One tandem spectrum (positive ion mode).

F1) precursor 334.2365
81.0699/1.00 <C6H9+>
109.0646/0.42 <C7H9O+>
79.0542/0.41 <C6H7+>
127.0753/0.32 <C7H11O2+>
316.2270/0.29 <C20H30NO2+>
91.0541/0.24 <C7H7+>
85.0647/0.22 <C5H9O+>
93.0696/0.18 <C7H9+>
105.0698/0.17 <C8H9+>
190.1589/0.16 <C13H20N+>
334.2375/0.12 <precursor>
87.0440/0.12 <C4H7O2+>
107.0855/0.05 <C8H11+>
137.0593/0.05 <C8H9O2+>
97.0646/0.05 <C6H9O+>
119.0856/0.05 <C9H11+>
188.1063/0.04 <C12H14NO+>
204.1014/0.04
166.0864/0.04
120.0806/0.04
121.1010/0.04
117.0696/0.04
133.1009/0.04
106.0648/0.03
95.0853/0.03
136.0754/0.03
120.0888/0.03
257.2014/0.03
The ion is C20H32NO3+. (p = 1.00). Eluted at 5.4 min.

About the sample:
Sample origin: Homo sapiens
Instrument: Q Exactive
Sample: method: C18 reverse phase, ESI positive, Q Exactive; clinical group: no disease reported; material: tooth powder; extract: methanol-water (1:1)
Dataset: phase2 1000 teeth
Repository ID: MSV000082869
